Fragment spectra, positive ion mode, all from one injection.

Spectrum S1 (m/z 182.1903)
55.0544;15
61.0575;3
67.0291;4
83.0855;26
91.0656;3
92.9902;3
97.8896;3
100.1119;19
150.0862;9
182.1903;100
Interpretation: The ion is C12H24N+. Likely class: Organonitrogen compounds. Confidence 1.00. RT = 10.0 min.
Assigned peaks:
  182.1903: C12H24N+ precursor
  100.1119: C6H14N+
  83.0855: C6H11+
  55.0544: C4H7+

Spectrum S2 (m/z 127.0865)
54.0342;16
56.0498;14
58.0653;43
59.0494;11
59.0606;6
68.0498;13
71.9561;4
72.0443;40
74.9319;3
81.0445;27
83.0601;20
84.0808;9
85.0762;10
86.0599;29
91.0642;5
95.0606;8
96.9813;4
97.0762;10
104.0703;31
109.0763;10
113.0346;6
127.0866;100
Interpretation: The ion is C6H11N2O+. Confidence 1.00. RT = 10.0 min.
Assigned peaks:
  127.0866: C6H11N2O+ precursor
  109.0763: C6H9N2+
  97.0762: C5H9N2+
  95.0606: C5H7N2+
  86.0599: C4H8NO+
  85.0762: C4H9N2+
  84.0808: C5H10N+
  83.0601: C4H7N2+
  81.0445: C4H5N2+
  72.0443: C3H6NO+
  68.0498: C4H6N+
  59.0606: C2H7N2+
  59.0494: C3H7O+
  58.0653: C3H8N+
  56.0498: C3H6N+
  54.0342: C3H4N+

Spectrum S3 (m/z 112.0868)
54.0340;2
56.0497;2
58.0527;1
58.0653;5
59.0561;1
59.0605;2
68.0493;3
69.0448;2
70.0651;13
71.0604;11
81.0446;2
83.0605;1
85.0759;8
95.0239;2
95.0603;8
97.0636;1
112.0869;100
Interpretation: The ion is C5H10N3+. Confidence 1.00. RT = 10.0 min.
Assigned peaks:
  112.0869: C5H10N3+ precursor
  95.0603: C5H7N2+
  85.0759: C4H9N2+
  83.0605: C4H7N2+
  81.0446: C4H5N2+
  71.0604: C3H7N2+
  70.0651: C4H8N+
  69.0448: C3H5N2+
  68.0493: C4H6N+
  59.0605: C2H7N2+
  58.0653: C3H8N+
  56.0497: C3H6N+
  54.0340: C3H4N+

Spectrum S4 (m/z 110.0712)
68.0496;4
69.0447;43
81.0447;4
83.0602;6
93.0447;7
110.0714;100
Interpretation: The ion is C5H8N3+. Confidence 1.00. RT = 10.0 min.
Assigned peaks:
  110.0714: C5H8N3+ precursor
  93.0447: C5H5N2+
  83.0602: C4H7N2+
  81.0447: C4H5N2+
  69.0447: C3H5N2+
  68.0496: C4H6N+

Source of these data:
MS platform: Q Exactive
Study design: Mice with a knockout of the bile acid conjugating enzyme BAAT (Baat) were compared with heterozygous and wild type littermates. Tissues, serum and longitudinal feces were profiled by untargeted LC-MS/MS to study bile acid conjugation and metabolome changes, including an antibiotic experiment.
Run type: blank
Study: BAAT knockout mouse metabolome
Keywords: Mouse, bile acid, BAAT
